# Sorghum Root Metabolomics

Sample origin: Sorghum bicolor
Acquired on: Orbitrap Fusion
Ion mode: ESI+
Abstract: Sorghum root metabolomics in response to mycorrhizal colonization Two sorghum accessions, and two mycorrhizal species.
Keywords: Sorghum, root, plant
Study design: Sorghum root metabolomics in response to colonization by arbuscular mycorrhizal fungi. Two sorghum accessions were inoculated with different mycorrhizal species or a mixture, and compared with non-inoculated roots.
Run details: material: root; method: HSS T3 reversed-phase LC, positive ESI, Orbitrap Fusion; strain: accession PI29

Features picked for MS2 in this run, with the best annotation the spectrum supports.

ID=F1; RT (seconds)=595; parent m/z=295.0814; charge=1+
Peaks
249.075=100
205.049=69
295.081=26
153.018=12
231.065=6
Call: C14H15O7+; most likely C14H14O7 as [M+H]+. No structure assigned. Class: Benzopyrans. Estimated probability 0.99.
Peaks:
  153.018 = C7H5O4+ loss of C7H10O3
  205.049 = C11H9O4+ loss of C3H6O3
  231.065 = C13H11O4+ loss of CH2O2 + H2O
  249.075 = C13H13O5+ loss of CH2O2
  295.081 = C14H15O7+ precursor
Ranked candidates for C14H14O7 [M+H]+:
  0.15 O=C(O)C(O)CCCc1cc(=O)c2c(O)cc(O)cc2o1 (in silico)
  0.85 none of these

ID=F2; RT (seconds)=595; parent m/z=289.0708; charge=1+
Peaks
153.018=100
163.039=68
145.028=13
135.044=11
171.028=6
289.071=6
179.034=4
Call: [M+H]+, C15H12O6, O=C1CC(c2ccc(O)c(O)c2)Oc2cc(O)cc(O)c21, Eriodictyol [level 2] Ambiguous: O=C1c2cc(O)cc(O)c2OCC1c1ccc(O)c(O)c1 fits too.
Peaks:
  135.044 = C8H7O2+ loss of C7H6O4
  145.028 = C9H5O2+ loss of C6H8O4
  153.018 = C7H5O4+ loss of C8H8O2
  163.039 = C9H7O3+ loss of C6H6O3
  171.028 = C7H7O5+ loss of C8H6O
  179.034 = C9H7O4+ loss of C6H6O2
  289.071 = C15H13O6+ precursor

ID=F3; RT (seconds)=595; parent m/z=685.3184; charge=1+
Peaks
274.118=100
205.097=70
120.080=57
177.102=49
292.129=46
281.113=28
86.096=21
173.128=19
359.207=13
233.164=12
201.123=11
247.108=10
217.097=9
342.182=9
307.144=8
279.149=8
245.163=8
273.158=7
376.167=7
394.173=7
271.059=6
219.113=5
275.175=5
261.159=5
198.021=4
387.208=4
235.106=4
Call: C33H45N6O10+; most likely C33H44N6O10 as [M+H]+. No structure assigned. Estimated probability 0.98.
Peaks:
  86.096 = C5H12N+
  120.080 = C8H10N+
  173.128 = C8H17N2O2+
  177.102 = C10H13N2O+
  201.123 = C9H17N2O3+
  205.097 = C11H13N2O2+
  217.097 = C12H13N2O2+
  233.164 = C14H21N2O+
  235.106 = C12H15N2O3+
  245.163 = C15H21N2O+
  261.159 = C15H21N2O2+
  271.059 = C15H11O5+
  273.158 = C16H21N2O2+
  274.118 = C14H16N3O3+
  275.175 = C16H23N2O2+
  279.149 = C18H19N2O+
  307.144 = C19H19N2O2+
  359.207 = C19H27N4O3+
  376.167 = C10H26N5O10+
Ranked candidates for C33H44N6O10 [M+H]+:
  0.14 CC(C)CC(NC(=O)C(CO)NC(=O)C(Cc1ccccc1)NC(=O)CN)C(=O)NC(Cc1ccccc1)C(=O)NC(CC(=O)O)C(=O)O (in silico)
  0.86 none of these

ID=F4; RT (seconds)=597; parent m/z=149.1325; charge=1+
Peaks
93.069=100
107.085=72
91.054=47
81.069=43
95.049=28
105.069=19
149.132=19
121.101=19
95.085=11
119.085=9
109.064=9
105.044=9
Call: Composition C11H17+; not identified further. Estimated probability 1.00.
Peaks:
  81.069 = C6H9+ loss of C5H8
  91.054 = C7H7+ loss of C4H10
  93.069 = C7H9+ loss of C4H8
  95.085 = C7H11+ loss of C4H6
  105.069 = C8H9+ loss of C3H8
  107.085 = C8H11+ loss of C3H6
  119.085 = C9H11+ loss of C2H6
  121.101 = C9H13+ loss of C2H4
  149.132 = C11H17+ precursor

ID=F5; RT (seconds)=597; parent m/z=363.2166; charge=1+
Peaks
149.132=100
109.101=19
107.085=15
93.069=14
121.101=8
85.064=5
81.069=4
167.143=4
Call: Composition C21H31O5+; not identified further. Estimated probability 0.98.
Peaks:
  81.069 = C6H9+
  85.064 = C5H9O+
  93.069 = C7H9+
  107.085 = C8H11+
  109.101 = C8H13+
  121.101 = C9H13+
  149.132 = C11H17+
  167.143 = C11H19O+ loss of C10H12O4

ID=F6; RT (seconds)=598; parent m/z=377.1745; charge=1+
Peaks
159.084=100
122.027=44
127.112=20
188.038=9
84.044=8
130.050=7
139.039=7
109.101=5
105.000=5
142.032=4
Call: C16H29N2O6S+; most likely C16H28N2O6S as [M+H]+. No structure assigned. Class: Carboxylic acids and derivatives. Estimated probability 0.91.
Peaks:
  84.044 = C4H6NO+
  105.000 = C3H5O2S+
  109.101 = C8H13+
  122.027 = C3H8NO2S+
  127.112 = C8H15O+
  130.050 = C5H8NO3+
  139.039 = C7H7O3+
  142.032 = C6H8NOS+
  159.084 = C8H15OS+
  188.038 = C7H10NO3S+ loss of C9H19NO3

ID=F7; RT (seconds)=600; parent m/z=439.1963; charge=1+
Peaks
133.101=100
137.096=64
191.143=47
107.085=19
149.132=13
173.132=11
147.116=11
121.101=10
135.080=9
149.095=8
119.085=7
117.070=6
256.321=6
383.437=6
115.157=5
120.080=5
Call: Composition C22H31O9+; not identified further. Estimated probability 0.94.
Peaks:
  107.085 = C8H11+
  117.070 = C9H9+
  119.085 = C9H11+
  121.101 = C9H13+
  133.101 = C10H13+
  135.080 = C9H11O+
  137.096 = C9H13O+
  147.116 = C11H15+
  149.095 = C10H13O+
  149.132 = C11H17+
  173.132 = C13H17+
  191.143 = C13H19O+

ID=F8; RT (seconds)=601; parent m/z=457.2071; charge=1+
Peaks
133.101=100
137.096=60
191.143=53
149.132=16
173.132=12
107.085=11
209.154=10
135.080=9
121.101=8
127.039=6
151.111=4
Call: Composition C22H33O10+; not identified further. Estimated probability 1.00.
Peaks:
  107.085 = C8H11+
  121.101 = C9H13+
  127.039 = C6H7O3+
  133.101 = C10H13+
  135.080 = C9H11O+
  137.096 = C9H13O+
  149.132 = C11H17+
  151.111 = C10H15O+
  173.132 = C13H17+
  191.143 = C13H19O+
  209.154 = C13H21O2+

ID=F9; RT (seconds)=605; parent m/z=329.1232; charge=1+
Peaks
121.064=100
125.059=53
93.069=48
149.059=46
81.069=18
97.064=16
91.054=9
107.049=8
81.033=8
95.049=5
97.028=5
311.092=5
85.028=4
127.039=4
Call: Composition C15H21O8+; not identified further. Estimated probability 1.00.
Peaks:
  81.033 = C5H5O+
  81.069 = C6H9+
  85.028 = C4H5O2+
  91.054 = C7H7+
  93.069 = C7H9+
  95.049 = C6H7O+
  97.028 = C5H5O2+
  97.064 = C6H9O+
  107.049 = C7H7O+
  121.064 = C8H9O+
  125.059 = C7H9O2+
  127.039 = C6H7O3+
  149.059 = C9H9O2+ loss of C6H12O6
Ranked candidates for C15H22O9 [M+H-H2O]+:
  0.49 aucubin, OCC1=CC(O)C2C=COC(OC3OC(CO)C(O)C(O)C3O)C12
  0.51 none of these

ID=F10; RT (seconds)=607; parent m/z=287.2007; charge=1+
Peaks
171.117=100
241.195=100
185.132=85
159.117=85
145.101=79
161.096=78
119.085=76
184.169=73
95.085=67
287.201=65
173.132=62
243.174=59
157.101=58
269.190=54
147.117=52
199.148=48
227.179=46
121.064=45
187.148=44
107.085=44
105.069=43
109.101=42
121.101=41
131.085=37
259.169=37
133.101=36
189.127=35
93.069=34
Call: Composition C19H27O2+; not identified further. Estimated probability 1.00.
Peaks:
  93.069 = C7H9+ loss of C12H18O2
  95.085 = C7H11+ loss of C12H16O2
  105.069 = C8H9+ loss of C11H18O2
  107.085 = C8H11+ loss of C11H16O2
  109.101 = C8H13+ loss of C11H14O2
  119.085 = C9H11+ loss of C10H16O2
  121.064 = C8H9O+ loss of C11H18O
  121.101 = C9H13+ loss of C10H14O2
  131.085 = C10H11+ loss of C9H16O2
  133.101 = C10H13+ loss of C9H14O2
  145.101 = C11H13+ loss of C8H14O2
  147.117 = C11H15+ loss of C8H12O2
  157.101 = C12H13+ loss of C7H14O2
  159.117 = C12H15+ loss of C7H12O2
  161.096 = C11H13O+ loss of C8H14O
  171.117 = C13H15+ loss of C6H12O2
  173.132 = C13H17+ loss of C6H10O2
  185.132 = C14H17+ loss of C5H10O2
  187.148 = C14H19+ loss of C5H8O2
  189.127 = C13H17O+ loss of C6H10O
  199.148 = C15H19+ loss of C4H8O2
  227.179 = C17H23+ loss of C2H4O2
  241.195 = C18H25+ loss of CH2O2
  243.174 = C17H23O+ loss of C2H4O
  259.169 = C17H23O2+ loss of C2H4
  269.190 = C19H25O+ loss of H2O
  287.201 = C19H27O2+ precursor

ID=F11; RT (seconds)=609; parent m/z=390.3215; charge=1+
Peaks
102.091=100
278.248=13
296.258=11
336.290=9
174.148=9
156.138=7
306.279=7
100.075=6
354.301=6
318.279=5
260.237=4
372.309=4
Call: C21H44NO5+; most likely C21H43NO5 as [M+H]+. No structure assigned. Estimated probability 0.81.
Peaks:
  100.075 = C5H10NO+
  102.091 = C5H12NO+
  156.138 = C9H18NO+
  174.148 = C9H20NO2+
  278.248 = C18H32NO+ loss of C3H12O4
  296.258 = C18H34NO2+ loss of C3H10O3
  306.279 = C20H36NO+ loss of CH8O4
  372.309 = C21H42NO4+ loss of H2O

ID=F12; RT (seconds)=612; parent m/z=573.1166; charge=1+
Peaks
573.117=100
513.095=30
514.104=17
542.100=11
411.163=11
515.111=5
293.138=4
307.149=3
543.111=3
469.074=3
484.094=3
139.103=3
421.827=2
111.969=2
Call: Not annotated.

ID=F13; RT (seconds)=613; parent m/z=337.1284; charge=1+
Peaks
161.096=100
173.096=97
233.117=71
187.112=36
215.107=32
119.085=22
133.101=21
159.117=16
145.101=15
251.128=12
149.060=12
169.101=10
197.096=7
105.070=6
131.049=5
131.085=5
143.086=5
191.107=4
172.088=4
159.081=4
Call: C17H21O7+; most likely C17H20O7 as [M+H]+. No structure assigned. Estimated probability 0.96.
Peaks:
  105.070 = C8H9+
  119.085 = C9H11+
  131.049 = C9H7O+
  131.085 = C10H11+
  133.101 = C10H13+
  143.086 = C11H11+ loss of C6H10O7
  145.101 = C11H13+ loss of C6H8O7
  149.060 = C9H9O2+ loss of C8H12O5
  159.081 = C11H11O+ loss of C6H10O6
  159.117 = C12H15+ loss of C5H6O7
  161.096 = C11H13O+ loss of C6H8O6
  169.101 = C13H13+ loss of C4H8O7
  173.096 = C12H13O+ loss of C5H8O6
  187.112 = C13H15O+ loss of C4H6O6
  191.107 = C12H15O2+ loss of C5H6O5
  197.096 = C14H13O+ loss of C3H8O6
  215.107 = C14H15O2+ loss of C3H6O5
  233.117 = C14H17O3+ loss of C3H4O4
  251.128 = C14H19O4+ loss of C3H2O3

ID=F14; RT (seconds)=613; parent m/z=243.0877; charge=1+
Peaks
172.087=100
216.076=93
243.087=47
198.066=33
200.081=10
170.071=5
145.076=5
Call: [M+H]+ of lumichrome (C12H10N4O2); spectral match. Oc1nc(O)nc2nc3cc(C)c(C)cc3nc12.
Peaks:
  145.076 = C9H9N2+ loss of C3H2N2O2
  170.071 = C10H8N3+ loss of C2H3NO2
  172.087 = C10H10N3+ loss of C2HNO2
  198.066 = C11H8N3O+ loss of CH3NO
  200.081 = C11H10N3O+ loss of HNCO
  216.076 = C11H10N3O2+ loss of HCN
  243.087 = C12H11N4O2+ precursor

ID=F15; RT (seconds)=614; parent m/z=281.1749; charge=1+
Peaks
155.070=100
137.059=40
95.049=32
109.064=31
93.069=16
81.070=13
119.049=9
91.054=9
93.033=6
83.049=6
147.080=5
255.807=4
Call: C16H25O4+; most likely C16H24O4 as [M+H]+. No structure assigned. Estimated probability 0.93.
Peaks:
  81.070 = C6H9+
  83.049 = C5H7O+ loss of C11H18O3
  91.054 = C7H7+ loss of C9H18O4
  93.033 = C6H5O+ loss of C10H20O3
  93.069 = C7H9+ loss of C9H16O4
  95.049 = C6H7O+ loss of C10H18O3
  109.064 = C7H9O+ loss of C9H16O3
  119.049 = C8H7O+ loss of C8H18O3
  137.059 = C8H9O2+ loss of C8H16O2
  147.080 = C10H11O+ loss of C6H14O3
  155.070 = C8H11O3+ loss of C8H14O

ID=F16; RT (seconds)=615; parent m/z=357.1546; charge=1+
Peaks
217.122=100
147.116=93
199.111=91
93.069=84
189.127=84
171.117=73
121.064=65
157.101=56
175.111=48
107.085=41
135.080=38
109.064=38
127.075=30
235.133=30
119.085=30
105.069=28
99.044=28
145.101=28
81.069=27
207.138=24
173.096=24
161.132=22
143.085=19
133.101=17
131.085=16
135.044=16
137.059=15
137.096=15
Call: C17H25O8+; most likely C17H24O8 as [M+H]+. No structure assigned. Estimated probability 0.81.
Peaks:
  81.069 = C6H9+
  93.069 = C7H9+
  99.044 = C5H7O2+
  105.069 = C8H9+
  107.085 = C8H11+
  109.064 = C7H9O+
  119.085 = C9H11+
  121.064 = C8H9O+
  127.075 = C7H11O2+
  131.085 = C10H11+
  133.101 = C10H13+
  135.044 = C8H7O2+
  135.080 = C9H11O+
  137.059 = C8H9O2+
  137.096 = C9H13O+
  143.085 = C11H11+
  145.101 = C11H13+
  147.116 = C11H15+
  157.101 = C12H13+
  161.132 = C12H17+ loss of C5H8O8
  171.117 = C13H15+ loss of C4H10O8
  173.096 = C12H13O+ loss of C5H12O7
  175.111 = C12H15O+ loss of C5H10O7
  189.127 = C13H17O+ loss of C4H8O7
  199.111 = C14H15O+ loss of C3H10O7
  207.138 = C13H19O2+ loss of C4H6O6
  217.122 = C14H17O2+ loss of C3H8O6
  235.133 = C14H19O3+ loss of C3H6O5

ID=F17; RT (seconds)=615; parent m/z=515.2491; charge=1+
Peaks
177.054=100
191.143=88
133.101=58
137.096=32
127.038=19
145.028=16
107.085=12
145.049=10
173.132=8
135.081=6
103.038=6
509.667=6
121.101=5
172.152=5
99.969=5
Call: Composition C25H39O11+; not identified further. Estimated probability 0.98.
Peaks:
  103.038 = C4H7O3+
  107.085 = C8H11+
  121.101 = C9H13+
  127.038 = C6H7O3+
  133.101 = C10H13+
  135.081 = C9H11O+
  137.096 = C9H13O+
  145.028 = C9H5O2+
  145.049 = C6H9O4+
  173.132 = C13H17+
  177.054 = C10H9O3+
  191.143 = C13H19O+

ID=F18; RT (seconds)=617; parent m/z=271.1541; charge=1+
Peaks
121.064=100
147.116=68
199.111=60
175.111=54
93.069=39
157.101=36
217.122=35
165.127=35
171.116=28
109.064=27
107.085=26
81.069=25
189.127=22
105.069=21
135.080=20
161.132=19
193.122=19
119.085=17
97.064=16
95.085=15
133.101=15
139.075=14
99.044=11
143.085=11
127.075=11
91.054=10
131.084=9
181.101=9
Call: C14H23O5+; most likely C14H22O5 as [M+H]+. No structure assigned. Estimated probability 0.93.
Peaks:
  81.069 = C6H9+ loss of C8H14O5
  91.054 = C7H7+ loss of C7H16O5
  93.069 = C7H9+ loss of C7H14O5
  95.085 = C7H11+ loss of C7H12O5
  97.064 = C6H9O+ loss of C8H14O4
  99.044 = C5H7O2+ loss of C9H16O3
  105.069 = C8H9+ loss of C6H14O5
  107.085 = C8H11+ loss of C6H12O5
  109.064 = C7H9O+ loss of C7H14O4
  119.085 = C9H11+ loss of C5H12O5
  121.064 = C8H9O+ loss of C6H14O4
  127.075 = C7H11O2+ loss of C7H12O3
  131.084 = C10H11+ loss of C4H12O5
  133.101 = C10H13+ loss of C4H10O5
  135.080 = C9H11O+ loss of C5H12O4
  139.075 = C8H11O2+ loss of C6H12O3
  143.085 = C11H11+ loss of C3H12O5
  147.116 = C11H15+ loss of C3H8O5
  157.101 = C12H13+ loss of C2H10O5
  161.132 = C12H17+ loss of C2H6O5
  165.127 = C11H17O+ loss of C3H6O4
  171.116 = C13H15+ loss of CH8O5
  175.111 = C12H15O+ loss of C2H8O4
  181.101 = C14H13+ loss of H10O5
  189.127 = C13H17O+ loss of CH6O4
  193.122 = C12H17O2+ loss of C2H6O3
  199.111 = C14H15O+ loss of H8O4
  217.122 = C14H17O2+ loss of 3 H2O
Ranked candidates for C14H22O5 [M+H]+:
  0.15 10-hydroxy-4,9-dimethyldodeca-3,6-dienedioic acid, CC(=CCC(=O)O)CC=CCC(C)C(O)CC(=O)O
  0.85 none of these

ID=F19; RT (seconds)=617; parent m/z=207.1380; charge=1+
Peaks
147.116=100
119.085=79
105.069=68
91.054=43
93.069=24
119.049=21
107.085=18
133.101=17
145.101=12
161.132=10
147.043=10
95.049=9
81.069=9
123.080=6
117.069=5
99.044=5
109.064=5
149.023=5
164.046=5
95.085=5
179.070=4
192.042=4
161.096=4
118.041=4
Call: Composition C13H19O2+; not identified further. Estimated probability 1.00. Possibly an in-source product of F16.
Peaks:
  81.069 = C6H9+ loss of C7H10O2
  91.054 = C7H7+ loss of C6H12O2
  93.069 = C7H9+ loss of C6H10O2
  95.049 = C6H7O+ loss of C7H12O
  95.085 = C7H11+ loss of C6H8O2
  99.044 = C5H7O2+ loss of C8H12
  105.069 = C8H9+ loss of C5H10O2
  107.085 = C8H11+ loss of C5H8O2
  109.064 = C7H9O+ loss of C6H10O
  117.069 = C9H9+ loss of C4H10O2
  119.049 = C8H7O+ loss of C5H12O
  119.085 = C9H11+ loss of C4H8O2
  123.080 = C8H11O+ loss of C5H8O
  133.101 = C10H13+ loss of C3H6O2
  145.101 = C11H13+ loss of C2H6O2
  147.116 = C11H15+ loss of C2H4O2
  161.096 = C11H13O+ loss of C2H6O
  161.132 = C12H17+ loss of CH2O2

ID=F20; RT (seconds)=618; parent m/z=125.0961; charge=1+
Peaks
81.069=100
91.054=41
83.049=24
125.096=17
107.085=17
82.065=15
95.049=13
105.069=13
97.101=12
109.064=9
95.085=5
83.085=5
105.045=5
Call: Composition C8H13O+; not identified further. May be an in-source fragment. Estimated probability 1.00.
Peaks:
  81.069 = C6H9+ loss of C2H4O
  83.049 = C5H7O+ loss of C3H6
  83.085 = C6H11+ loss of C2H2O
  91.054 = C7H7+ loss of CH6O
  95.049 = C6H7O+ loss of C2H6
  95.085 = C7H11+ loss of CH2O
  97.101 = C7H13+ loss of CO
  107.085 = C8H11+ loss of H2O
  109.064 = C7H9O+ loss of CH4
  125.096 = C8H13O+ precursor

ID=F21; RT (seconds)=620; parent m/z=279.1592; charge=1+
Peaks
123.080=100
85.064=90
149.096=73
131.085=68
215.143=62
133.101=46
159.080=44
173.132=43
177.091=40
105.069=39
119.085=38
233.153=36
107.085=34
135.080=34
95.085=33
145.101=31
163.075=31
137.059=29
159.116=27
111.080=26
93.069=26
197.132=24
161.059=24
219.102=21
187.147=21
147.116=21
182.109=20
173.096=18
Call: C16H23O4+; most likely C16H22O4 as [M+H]+. No structure assigned. Estimated probability 0.97.
Peaks:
  85.064 = C5H9O+ loss of C11H14O3
  93.069 = C7H9+ loss of C9H14O4
  95.085 = C7H11+ loss of C9H12O4
  105.069 = C8H9+ loss of C8H14O4
  107.085 = C8H11+ loss of C8H12O4
  111.080 = C7H11O+ loss of C9H12O3
  119.085 = C9H11+ loss of C7H12O4
  123.080 = C8H11O+ loss of C8H12O3
  131.085 = C10H11+ loss of C6H12O4
  133.101 = C10H13+ loss of C6H10O4
  135.080 = C9H11O+ loss of C7H12O3
  137.059 = C8H9O2+ loss of C8H14O2
  145.101 = C11H13+ loss of C5H10O4
  147.116 = C11H15+ loss of C5H8O4
  149.096 = C10H13O+ loss of C6H10O3
  159.080 = C11H11O+ loss of C5H12O3
  159.116 = C12H15+ loss of C4H8O4
  161.059 = C10H9O2+ loss of C6H14O2
  163.075 = C10H11O2+ loss of C6H12O2
  173.096 = C12H13O+ loss of C4H10O3
  173.132 = C13H17+ loss of C3H6O4
  177.091 = C11H13O2+ loss of C5H10O2
  182.109 = C14H14+•
  187.147 = C14H19+ loss of C2H4O4
  197.132 = C15H17+ loss of CH6O4
  215.143 = C15H19O+ loss of CH2O2 + H2O
  219.102 = C13H15O3+ loss of C3H8O
  233.153 = C15H21O2+ loss of CH2O2

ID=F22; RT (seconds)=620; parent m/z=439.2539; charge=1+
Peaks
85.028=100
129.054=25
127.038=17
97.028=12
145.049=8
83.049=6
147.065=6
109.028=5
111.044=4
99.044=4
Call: C20H39O10+; most likely C20H38O10 as [M+H]+. No structure assigned. Estimated probability 0.97.
Peaks:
  83.049 = C5H7O+
  85.028 = C4H5O2+
  97.028 = C5H5O2+
  99.044 = C5H7O2+
  109.028 = C6H5O2+
  111.044 = C6H7O2+
  127.038 = C6H7O3+
  129.054 = C6H9O3+
  145.049 = C6H9O4+
  147.065 = C6H11O4+
Ranked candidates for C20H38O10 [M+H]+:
  0.11 CCCCCCCCOC1OC(CO)C(O)C(O)C1OC1OC(C)C(O)C(O)C1O
  0.04 CCCCCCCCOC1OC(CO)C(OC2OC(C)C(O)C(O)C2O)C(O)C1O
  0.04 CCCCCCCCOC1OC(COC2OC(C)C(O)C(O)C2O)C(O)C(O)C1O
  0.03 CCCCCCCCOC1OC(CO)C(O)C(OC2OC(C)C(O)C(O)C2O)C1O
  0.78 none of these
